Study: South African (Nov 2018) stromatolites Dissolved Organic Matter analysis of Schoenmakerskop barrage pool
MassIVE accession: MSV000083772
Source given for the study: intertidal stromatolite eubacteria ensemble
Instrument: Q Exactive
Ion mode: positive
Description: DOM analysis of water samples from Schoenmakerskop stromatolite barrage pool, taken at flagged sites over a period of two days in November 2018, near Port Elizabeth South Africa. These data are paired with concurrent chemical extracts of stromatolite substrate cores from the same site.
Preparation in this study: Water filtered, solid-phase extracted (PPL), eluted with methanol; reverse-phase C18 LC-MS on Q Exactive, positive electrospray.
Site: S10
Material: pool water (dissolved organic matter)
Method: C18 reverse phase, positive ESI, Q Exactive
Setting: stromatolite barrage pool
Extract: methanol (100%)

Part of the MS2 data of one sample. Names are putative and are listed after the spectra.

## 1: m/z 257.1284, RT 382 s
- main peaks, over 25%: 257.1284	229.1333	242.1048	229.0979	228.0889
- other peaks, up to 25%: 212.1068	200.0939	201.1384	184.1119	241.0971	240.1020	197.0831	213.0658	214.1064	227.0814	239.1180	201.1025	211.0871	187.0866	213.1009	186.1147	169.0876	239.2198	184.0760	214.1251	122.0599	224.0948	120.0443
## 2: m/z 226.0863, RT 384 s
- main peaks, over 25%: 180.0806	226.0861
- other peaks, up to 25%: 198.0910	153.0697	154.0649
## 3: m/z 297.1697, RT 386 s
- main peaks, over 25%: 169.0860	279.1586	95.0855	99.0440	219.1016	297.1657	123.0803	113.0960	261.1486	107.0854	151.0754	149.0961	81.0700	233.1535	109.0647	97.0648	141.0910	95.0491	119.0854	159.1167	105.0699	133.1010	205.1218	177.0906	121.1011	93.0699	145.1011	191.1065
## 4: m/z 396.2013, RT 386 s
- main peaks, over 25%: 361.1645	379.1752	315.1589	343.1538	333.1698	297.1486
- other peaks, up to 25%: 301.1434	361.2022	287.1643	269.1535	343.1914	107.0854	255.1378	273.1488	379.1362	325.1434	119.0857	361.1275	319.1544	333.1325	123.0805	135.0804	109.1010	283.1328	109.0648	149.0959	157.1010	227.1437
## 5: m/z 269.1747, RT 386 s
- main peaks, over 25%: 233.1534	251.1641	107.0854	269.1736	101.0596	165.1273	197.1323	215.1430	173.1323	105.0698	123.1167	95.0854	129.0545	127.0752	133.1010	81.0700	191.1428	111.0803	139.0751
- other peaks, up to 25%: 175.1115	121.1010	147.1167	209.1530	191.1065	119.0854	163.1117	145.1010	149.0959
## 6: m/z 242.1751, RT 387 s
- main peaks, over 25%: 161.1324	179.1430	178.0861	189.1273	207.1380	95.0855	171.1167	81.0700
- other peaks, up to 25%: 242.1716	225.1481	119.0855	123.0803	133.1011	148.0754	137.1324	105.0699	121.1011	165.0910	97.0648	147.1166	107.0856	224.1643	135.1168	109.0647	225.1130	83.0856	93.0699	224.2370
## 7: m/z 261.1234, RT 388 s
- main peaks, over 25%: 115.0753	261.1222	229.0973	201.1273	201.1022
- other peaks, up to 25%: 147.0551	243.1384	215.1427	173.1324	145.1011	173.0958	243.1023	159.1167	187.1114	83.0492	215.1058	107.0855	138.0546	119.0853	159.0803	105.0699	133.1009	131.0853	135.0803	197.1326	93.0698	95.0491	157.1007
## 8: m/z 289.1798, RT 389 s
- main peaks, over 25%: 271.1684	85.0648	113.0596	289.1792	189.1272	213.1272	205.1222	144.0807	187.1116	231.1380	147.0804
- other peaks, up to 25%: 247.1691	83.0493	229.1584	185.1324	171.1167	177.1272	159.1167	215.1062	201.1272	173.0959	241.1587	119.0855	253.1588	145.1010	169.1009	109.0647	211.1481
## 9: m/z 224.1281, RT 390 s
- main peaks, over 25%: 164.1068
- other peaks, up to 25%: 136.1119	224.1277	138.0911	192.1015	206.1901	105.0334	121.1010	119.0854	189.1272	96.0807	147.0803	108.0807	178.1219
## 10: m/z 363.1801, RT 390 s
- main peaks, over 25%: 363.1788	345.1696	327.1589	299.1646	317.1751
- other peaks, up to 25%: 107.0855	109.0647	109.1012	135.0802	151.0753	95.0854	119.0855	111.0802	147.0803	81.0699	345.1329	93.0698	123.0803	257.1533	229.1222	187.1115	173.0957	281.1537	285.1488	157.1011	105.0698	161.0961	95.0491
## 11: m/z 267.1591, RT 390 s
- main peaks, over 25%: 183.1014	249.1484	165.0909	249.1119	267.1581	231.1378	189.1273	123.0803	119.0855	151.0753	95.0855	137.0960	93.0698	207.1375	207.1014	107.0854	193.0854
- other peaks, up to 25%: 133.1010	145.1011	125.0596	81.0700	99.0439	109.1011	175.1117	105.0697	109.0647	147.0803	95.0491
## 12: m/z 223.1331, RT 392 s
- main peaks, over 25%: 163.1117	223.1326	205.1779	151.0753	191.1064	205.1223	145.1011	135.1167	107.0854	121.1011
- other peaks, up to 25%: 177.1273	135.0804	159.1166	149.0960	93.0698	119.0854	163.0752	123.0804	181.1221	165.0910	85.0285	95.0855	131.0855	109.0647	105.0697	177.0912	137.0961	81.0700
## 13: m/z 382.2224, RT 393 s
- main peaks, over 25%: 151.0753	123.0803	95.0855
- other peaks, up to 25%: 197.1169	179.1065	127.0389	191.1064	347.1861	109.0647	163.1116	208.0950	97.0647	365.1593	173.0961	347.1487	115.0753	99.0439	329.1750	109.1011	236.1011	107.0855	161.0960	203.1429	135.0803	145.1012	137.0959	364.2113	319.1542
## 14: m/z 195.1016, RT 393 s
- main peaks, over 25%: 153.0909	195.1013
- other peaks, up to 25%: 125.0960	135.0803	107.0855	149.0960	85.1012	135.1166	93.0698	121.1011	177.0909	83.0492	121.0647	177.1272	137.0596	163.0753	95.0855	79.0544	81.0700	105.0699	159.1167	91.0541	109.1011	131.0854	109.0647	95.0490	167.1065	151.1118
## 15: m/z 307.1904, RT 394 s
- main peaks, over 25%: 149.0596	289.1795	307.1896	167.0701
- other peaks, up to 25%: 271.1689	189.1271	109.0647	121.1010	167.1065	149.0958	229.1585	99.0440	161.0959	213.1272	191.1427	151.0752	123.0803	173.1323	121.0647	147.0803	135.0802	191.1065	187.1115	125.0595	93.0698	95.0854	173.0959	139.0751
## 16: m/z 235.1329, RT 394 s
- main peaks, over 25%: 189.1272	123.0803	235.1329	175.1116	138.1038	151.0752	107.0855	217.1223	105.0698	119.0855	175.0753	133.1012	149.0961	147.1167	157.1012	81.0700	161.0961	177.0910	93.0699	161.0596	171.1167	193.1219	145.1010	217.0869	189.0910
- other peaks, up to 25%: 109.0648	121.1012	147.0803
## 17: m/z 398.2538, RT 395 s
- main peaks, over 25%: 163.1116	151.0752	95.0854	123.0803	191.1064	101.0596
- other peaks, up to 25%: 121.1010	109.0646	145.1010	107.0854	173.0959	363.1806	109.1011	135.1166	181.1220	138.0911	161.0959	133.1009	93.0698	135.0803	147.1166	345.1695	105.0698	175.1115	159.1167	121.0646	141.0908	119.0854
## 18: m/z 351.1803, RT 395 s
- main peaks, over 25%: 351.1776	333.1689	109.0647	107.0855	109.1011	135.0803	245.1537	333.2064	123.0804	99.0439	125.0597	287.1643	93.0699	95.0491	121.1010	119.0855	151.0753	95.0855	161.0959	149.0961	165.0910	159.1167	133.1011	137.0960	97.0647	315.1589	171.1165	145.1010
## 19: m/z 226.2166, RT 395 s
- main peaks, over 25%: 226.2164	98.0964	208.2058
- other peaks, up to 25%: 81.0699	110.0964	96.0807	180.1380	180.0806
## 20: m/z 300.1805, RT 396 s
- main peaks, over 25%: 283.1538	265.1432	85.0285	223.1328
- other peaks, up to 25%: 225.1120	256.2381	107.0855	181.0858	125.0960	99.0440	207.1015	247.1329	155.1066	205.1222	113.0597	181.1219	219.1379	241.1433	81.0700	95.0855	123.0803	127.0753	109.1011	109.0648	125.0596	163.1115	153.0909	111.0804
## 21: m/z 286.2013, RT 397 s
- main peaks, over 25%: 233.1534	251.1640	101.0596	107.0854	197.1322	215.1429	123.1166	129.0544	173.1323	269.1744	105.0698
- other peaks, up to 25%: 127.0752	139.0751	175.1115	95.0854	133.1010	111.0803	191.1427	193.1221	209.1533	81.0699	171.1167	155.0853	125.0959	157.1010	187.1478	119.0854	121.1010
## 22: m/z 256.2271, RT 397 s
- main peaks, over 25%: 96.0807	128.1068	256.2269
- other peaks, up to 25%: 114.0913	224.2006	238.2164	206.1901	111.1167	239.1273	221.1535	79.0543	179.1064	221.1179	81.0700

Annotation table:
1 (257.1284): Composition C15H17N2O2+; not identified further.
Peak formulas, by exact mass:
257.1284: precursor
242.1048: C14H14N2O2+•
241.0971: C14H13N2O2+ (CH4 lost)
240.1020: C15H14NO2+ (NH3 lost)
239.1180: C15H15N2O+ (H2O lost)
229.1333: C14H17N2O+ (CO lost)
229.0979: C13H13N2O2+ (C2H4 lost)
228.0889: C13H12N2O2+•
227.0814: C13H11N2O2+ (C2H6 lost)
213.0658: C12H9N2O2+ (C3H8 lost)
212.1068: C14H14NO+ (CH3NO lost)
211.0871: C13H11N2O+ (C2H6O lost)
201.1384: C13H17N2+ (C2O2 lost)
201.1025: C12H13N2O+ (C3H4O lost)
200.0939: C12H12N2O+•
187.0866: C11H11N2O+ (C4H6O lost)
184.1119: C13H14N+ (C2H3NO2 lost)
2 (226.0863): Ion C14H12NO2+, likely [M+H]+ of C14H11NO2; structure open. Estimated probability 0.95.
Chance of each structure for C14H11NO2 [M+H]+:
6-[(E)-2-phenylethenyl]pyridine-2-carboxylic acid, O=C(O)c1cccc(C=Cc2ccccc2)n1 0.43
5-[(E)-2-phenylethenyl]pyridine-2-carboxylic acid, O=C(O)c1ccc(C=Cc2ccccc2)cn1 0.05
other 0.52
Peak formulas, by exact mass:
226.0861: precursor
198.0910: C13H12NO+ (CO lost)
180.0806: C13H10N+ (CH2O2 lost)
153.0697: C12H9+ (C2H3NO2 lost)
3 (297.1697): Unknown.
4 (396.2013): Ion C20H30NO7+, likely [M+NH4]+ of C20H26O7; structure open. Estimated probability 0.95.
Peak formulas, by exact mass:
379.1752: C20H27O7+ (NH3 lost)
361.1645: C20H25O6+ (H2O + NH3 lost)
343.1538: C20H23O5+ (2 H2O + NH3 lost)
333.1698: C19H25O5+ (CH5NO2 lost)
333.1325: C18H21O6+ (C2H9NO lost)
325.1434: C20H21O4+ (H9NO3 lost)
319.1544: C18H23O5+ (C2H7NO2 lost)
315.1589: C19H23O4+ (CH7NO3 lost)
301.1434: C18H21O4+ (C2H9NO3 lost)
297.1486: C19H21O3+ (CH9NO4 lost)
287.1643: C18H23O3+
283.1328: C18H19O3+
273.1488: C17H21O3+
269.1535: C18H21O2+
255.1378: C17H19O2+
227.1437: C16H19O+
157.1010: C12H13+
149.0959: C10H13O+
135.0804: C9H11O+
123.0805: C8H11O+
119.0857: C9H11+
109.1010: C8H13+
109.0648: C7H9O+
107.0854: C8H11+
5 (269.1747): Composition C15H25O4+; not identified further. Estimated probability 1.00.
Peak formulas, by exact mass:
269.1736: precursor
251.1641: C15H23O3+ (H2O lost)
233.1534: C15H21O2+ (2 H2O lost)
215.1430: C15H19O+ (3 H2O lost)
209.1530: C13H21O2+ (C2H4O2 lost)
197.1323: C15H17+ (H8O4 lost)
191.1428: C13H19O+ (C2H6O3 lost)
191.1065: C12H15O2+ (C3H10O2 lost)
175.1115: C12H15O+ (C3H10O3 lost)
173.1323: C13H17+ (C2H8O4 lost)
165.1273: C11H17O+
163.1117: C11H15O+
149.0959: C10H13O+
147.1167: C11H15+
145.1010: C11H13+
139.0751: C8H11O2+
133.1010: C10H13+
129.0545: C6H9O3+
127.0752: C7H11O2+
123.1167: C9H15+
119.0854: C9H11+
111.0803: C7H11O+
107.0854: C8H11+
105.0698: C8H9+
101.0596: C5H9O2+
95.0854: C7H11+
81.0700: C6H9+
6 (242.1751): Composition C13H24NO3+; not identified further.
Peak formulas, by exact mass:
225.1481: C13H21O3+ (NH3 lost)
224.1643: C13H22NO2+ (H2O lost)
207.1380: C13H19O2+ (H2O + NH3 lost)
189.1273: C13H17O+ (2 H2O + NH3 lost)
179.1430: C12H19O+ (CH5NO2 lost)
171.1167: C13H15+ (H9NO3 lost)
165.0910: C10H13O2+ (C3H11NO lost)
161.1324: C12H17+ (CH7NO3 lost)
147.1166: C11H15+ (C2H9NO3 lost)
137.1324: C10H17+
135.1168: C10H15+
133.1011: C10H13+
123.0803: C8H11O+
119.0855: C9H11+
109.0647: C7H9O+
107.0856: C8H11+
105.0699: C8H9+
97.0648: C6H9O+
95.0855: C7H11+
93.0699: C7H9+
83.0856: C6H11+
81.0700: C6H9+
7 (261.1234): Ion C14H17N2O3+, likely [M+H]+ of C14H16N2O3; structure open.
Chance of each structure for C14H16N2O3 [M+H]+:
COC(=O)CCCCn1cnc2ccccc2c1=O (in silico) 0.13
other 0.87
Peak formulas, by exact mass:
261.1222: precursor
229.0973: C13H13N2O2+ (CH4O lost)
201.1022: C12H13N2O+ (C2H4O2 lost)
187.1114: C13H15O+ (CH2N2O2 lost)
173.1324: C13H17+ (CN2O3 lost)
173.0958: C12H13O+ (C2H4N2O2 lost)
159.1167: C12H15+
159.0803: C11H11O+
157.1007: C12H13+
147.0551: C8H7N2O+
145.1011: C11H13+
138.0546: C7H8NO2+
135.0803: C9H11O+
133.1009: C10H13+
131.0853: C10H11+
119.0853: C9H11+
115.0753: C6H11O2+
107.0855: C8H11+
105.0699: C8H9+
95.0491: C6H7O+
93.0698: C7H9+
83.0492: C5H7O+
8 (289.1798): Composition C18H25O3+; not identified further. Estimated probability 0.99.
Peak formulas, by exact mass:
289.1792: precursor
271.1684: C18H23O2+ (H2O lost)
253.1588: C18H21O+ (2 H2O lost)
247.1691: C16H23O2+ (C2H2O lost)
241.1587: C17H21O+ (CH4O2 lost)
231.1380: C15H19O2+ (C3H6O lost)
229.1584: C16H21O+ (C2H4O2 lost)
215.1062: C14H15O2+ (C4H10O lost)
213.1272: C15H17O+ (C3H8O2 lost)
211.1481: C16H19+ (C2H6O3 lost)
205.1222: C13H17O2+ (C5H8O lost)
201.1272: C14H17O+ (C4H8O2 lost)
189.1272: C13H17O+
187.1116: C13H15O+
185.1324: C14H17+
177.1272: C12H17O+
173.0959: C12H13O+
171.1167: C13H15+
169.1009: C13H13+
159.1167: C12H15+
147.0804: C10H11O+
145.1010: C11H13+
119.0855: C9H11+
113.0596: C6H9O2+
109.0647: C7H9O+
85.0648: C5H9O+
83.0493: C5H7O+
9 (224.1281): Composition C12H18NO3+; not identified further.
Peak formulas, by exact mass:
224.1277: precursor
192.1015: C11H14NO2+ (CH4O lost)
164.1068: C10H14NO+ (C2H4O2 lost)
138.0911: C8H12NO+ (C4H6O2 lost)
136.1119: C9H14N+ (C3H4O3 lost)
10 (363.1801): Ion C20H27O6+, likely [M+H]+ of C20H26O6; structure open. Estimated probability 0.84.
Peak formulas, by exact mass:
363.1788: precursor
345.1696: C20H25O5+ (H2O lost)
327.1589: C20H23O4+ (2 H2O lost)
317.1751: C19H25O4+ (CH2O2 lost)
299.1646: C19H23O3+ (CH2O2 + H2O lost)
285.1488: C18H21O3+ (C2H6O3 lost)
281.1537: C19H21O2+ (CH6O4 lost)
257.1533: C17H21O2+
229.1222: C15H17O2+
187.1115: C13H15O+
173.0957: C12H13O+
161.0961: C11H13O+
157.1011: C12H13+
151.0753: C9H11O2+
147.0803: C10H11O+
135.0802: C9H11O+
123.0803: C8H11O+
119.0855: C9H11+
111.0802: C7H11O+
109.1012: C8H13+
109.0647: C7H9O+
107.0855: C8H11+
105.0698: C8H9+
95.0854: C7H11+
95.0491: C6H7O+
93.0698: C7H9+
81.0699: C6H9+
11 (267.1591): Composition C15H23O4+; not identified further. Estimated probability 1.00.
Peak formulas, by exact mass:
267.1581: precursor
249.1484: C15H21O3+ (H2O lost)
231.1378: C15H19O2+ (2 H2O lost)
207.1375: C13H19O2+ (C2H4O2 lost)
207.1014: C12H15O3+ (C3H8O lost)
193.0854: C11H13O3+ (C4H10O lost)
189.1273: C13H17O+ (C2H6O3 lost)
183.1014: C10H15O3+ (C5H8O lost)
175.1117: C12H15O+ (C3H8O3 lost)
165.0909: C10H13O2+
151.0753: C9H11O2+
147.0803: C10H11O+
145.1011: C11H13+
137.0960: C9H13O+
133.1010: C10H13+
125.0596: C7H9O2+
123.0803: C8H11O+
119.0855: C9H11+
109.1011: C8H13+
109.0647: C7H9O+
107.0854: C8H11+
105.0697: C8H9+
99.0439: C5H7O2+
95.0855: C7H11+
95.0491: C6H7O+
93.0698: C7H9+
81.0700: C6H9+
12 (223.1331): Composition C13H19O3+; not identified further.
Peak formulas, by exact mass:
223.1326: precursor
205.1223: C13H17O2+ (H2O lost)
191.1064: C12H15O2+ (CH4O lost)
181.1221: C11H17O2+ (C2H2O lost)
177.1273: C12H17O+ (CH2O2 lost)
177.0912: C11H13O2+ (C2H6O lost)
165.0910: C10H13O2+ (C3H6O lost)
163.1117: C11H15O+ (C2H4O2 lost)
163.0752: C10H11O2+ (C3H8O lost)
159.1166: C12H15+ (CH2O2 + H2O lost)
151.0753: C9H11O2+ (C4H8O lost)
149.0960: C10H13O+ (C3H6O2 lost)
145.1011: C11H13+ (C2H6O3 lost)
137.0961: C9H13O+ (C4H6O2 lost)
135.1167: C10H15+ (C3H4O3 lost)
135.0804: C9H11O+ (C4H8O2 lost)
131.0855: C10H11+ (C3H8O3 lost)
123.0804: C8H11O+
119.0854: C9H11+
109.0647: C7H9O+
107.0854: C8H11+
105.0697: C8H9+
95.0855: C7H11+
93.0698: C7H9+
85.0285: C4H5O2+
81.0700: C6H9+
13 (382.2224): Ion C20H32NO6+, likely [M+NH4]+ of C20H28O6; structure open. Estimated probability 0.90.
Peak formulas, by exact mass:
364.2113: C20H30NO5+ (H2O lost)
347.1861: C20H27O5+ (H2O + NH3 lost)
329.1750: C20H25O4+ (2 H2O + NH3 lost)
319.1542: C18H23O5+ (C2H9NO lost)
203.1429: C14H19O+
197.1169: C11H17O3+
191.1064: C12H15O2+
179.1065: C11H15O2+
173.0961: C12H13O+
163.1116: C11H15O+
161.0960: C11H13O+
151.0753: C9H11O2+
145.1012: C11H13+
137.0959: C9H13O+
135.0803: C9H11O+
127.0389: C6H7O3+
123.0803: C8H11O+
115.0753: C6H11O2+
109.1011: C8H13+
109.0647: C7H9O+
107.0855: C8H11+
99.0439: C5H7O2+
97.0647: C6H9O+
95.0855: C7H11+
14 (195.1016): Composition C11H15O3+; not identified further.
Peak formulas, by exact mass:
195.1013: precursor
177.0909: C11H13O2+ (H2O lost)
163.0753: C10H11O2+ (CH4O lost)
153.0909: C9H13O2+ (C2H2O lost)
149.0960: C10H13O+ (CH2O2 lost)
137.0596: C8H9O2+ (C3H6O lost)
135.0803: C9H11O+ (C2H4O2 lost)
125.0960: C8H13O+ (C3H2O2 lost)
121.0647: C8H9O+ (C3H6O2 lost)
107.0855: C8H11+ (C3H4O3 lost)
105.0699: C8H9+ (C3H6O3 lost)
95.0855: C7H11+
93.0698: C7H9+
83.0492: C5H7O+
81.0700: C6H9+
79.0544: C6H7+
15 (307.1904): Composition C18H27O4+; not identified further. Estimated probability 1.00.
Peak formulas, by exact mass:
307.1896: precursor
289.1795: C18H25O3+ (H2O lost)
271.1689: C18H23O2+ (2 H2O lost)
229.1585: C16H21O+ (C2H6O3 lost)
213.1272: C15H17O+ (C3H10O3 lost)
191.1427: C13H19O+
191.1065: C12H15O2+
189.1271: C13H17O+
187.1115: C13H15O+
173.1323: C13H17+
173.0959: C12H13O+
167.1065: C10H15O2+
167.0701: C9H11O3+
161.0959: C11H13O+
151.0752: C9H11O2+
149.0958: C10H13O+
149.0596: C9H9O2+
147.0803: C10H11O+
139.0751: C8H11O2+
135.0802: C9H11O+
125.0595: C7H9O2+
123.0803: C8H11O+
121.0647: C8H9O+
109.0647: C7H9O+
99.0440: C5H7O2+
95.0854: C7H11+
93.0698: C7H9+
16 (235.1329): Composition C14H19O3+; not identified further. Estimated probability 1.00.
Peak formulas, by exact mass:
235.1329: precursor
217.1223: C14H17O2+ (H2O lost)
193.1219: C12H17O2+ (C2H2O lost)
189.1272: C13H17O+ (CH2O2 lost)
189.0910: C12H13O2+ (C2H6O lost)
177.0910: C11H13O2+ (C3H6O lost)
175.1116: C12H15O+ (C2H4O2 lost)
175.0753: C11H11O2+ (C3H8O lost)
171.1167: C13H15+ (CH2O2 + H2O lost)
161.0961: C11H13O+ (C3H6O2 lost)
161.0596: C10H9O2+ (C4H10O lost)
157.1012: C12H13+ (C2H6O3 lost)
151.0752: C9H11O2+ (C5H8O lost)
149.0961: C10H13O+ (C4H6O2 lost)
147.1167: C11H15+ (C3H4O3 lost)
147.0803: C10H11O+ (C4H8O2 lost)
145.1010: C11H13+ (C3H6O3 lost)
133.1012: C10H13+
123.0803: C8H11O+
119.0855: C9H11+
109.0648: C7H9O+
107.0855: C8H11+
105.0698: C8H9+
93.0699: C7H9+
81.0700: C6H9+
17 (398.2538): Ion C21H36NO6+, likely [M+NH4]+ of C21H32O6; structure open.
Peak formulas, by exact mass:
191.1064: C12H15O2+
181.1220: C11H17O2+
175.1115: C12H15O+
173.0959: C12H13O+
163.1116: C11H15O+
161.0959: C11H13O+
159.1167: C12H15+
151.0752: C9H11O2+
147.1166: C11H15+
145.1010: C11H13+
141.0908: C8H13O2+
135.1166: C10H15+
135.0803: C9H11O+
133.1009: C10H13+
123.0803: C8H11O+
121.0646: C8H9O+
119.0854: C9H11+
109.1011: C8H13+
109.0646: C7H9O+
107.0854: C8H11+
105.0698: C8H9+
101.0596: C5H9O2+
95.0854: C7H11+
93.0698: C7H9+
18 (351.1803): Not annotated.
19 (226.2166): Composition C14H28NO+; not identified further. Estimated probability 1.00.
Peak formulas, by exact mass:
226.2164: precursor
208.2058: C14H26N+ (H2O lost)
98.0964: C6H12N+
20 (300.1805): Ion C15H26NO5+, likely [M+NH4]+ of C15H22O5; structure open.
Peak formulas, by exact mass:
283.1538: C15H23O5+ (NH3 lost)
265.1432: C15H21O4+ (H2O + NH3 lost)
247.1329: C15H19O3+ (2 H2O + NH3 lost)
241.1433: C13H21O4+ (C2H5NO lost)
225.1120: C12H17O4+ (C3H9NO lost)
223.1328: C13H19O3+ (C2H7NO2 lost)
219.1379: C14H19O2+ (CH7NO3 lost)
207.1015: C12H15O3+ (C3H11NO2 lost)
205.1222: C13H17O2+ (C2H9NO3 lost)
181.1219: C11H17O2+
181.0858: C10H13O3+
163.1115: C11H15O+
155.1066: C9H15O2+
153.0909: C9H13O2+
127.0753: C7H11O2+
125.0960: C8H13O+
125.0596: C7H9O2+
123.0803: C8H11O+
113.0597: C6H9O2+
111.0804: C7H11O+
109.1011: C8H13+
109.0648: C7H9O+
107.0855: C8H11+
99.0440: C5H7O2+
95.0855: C7H11+
85.0285: C4H5O2+
81.0700: C6H9+
21 (286.2013): Composition C15H28NO4+; not identified further. Estimated probability 1.00.
Peak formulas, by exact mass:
269.1744: C15H25O4+ (NH3 lost)
251.1640: C15H23O3+ (H2O + NH3 lost)
233.1534: C15H21O2+ (2 H2O + NH3 lost)
215.1429: C15H19O+ (H9NO3 lost)
209.1533: C13H21O2+ (C2H7NO2 lost)
197.1322: C15H17+ (H11NO4 lost)
193.1221: C12H17O2+ (C3H11NO2 lost)
191.1427: C13H19O+ (C2H9NO3 lost)
187.1478: C14H19+ (CH9NO4 lost)
175.1115: C12H15O+
173.1323: C13H17+
171.1167: C13H15+
157.1010: C12H13+
155.0853: C12H11+
139.0751: C8H11O2+
133.1010: C10H13+
129.0544: C6H9O3+
127.0752: C7H11O2+
125.0959: C8H13O+
123.1166: C9H15+
119.0854: C9H11+
111.0803: C7H11O+
107.0854: C8H11+
105.0698: C8H9+
101.0596: C5H9O2+
95.0854: C7H11+
81.0699: C6H9+
22 (256.2271): Ion C15H30NO2+, likely [M+H]+ of C15H29NO2; structure open.
Peak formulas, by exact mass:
256.2269: precursor
238.2164: C15H28NO+ (H2O lost)
224.2006: C14H26NO+ (CH4O lost)
206.1901: C14H24N+ (CH6O2 lost)
128.1068: C7H14NO+
114.0913: C6H12NO+
96.0807: C6H10N+
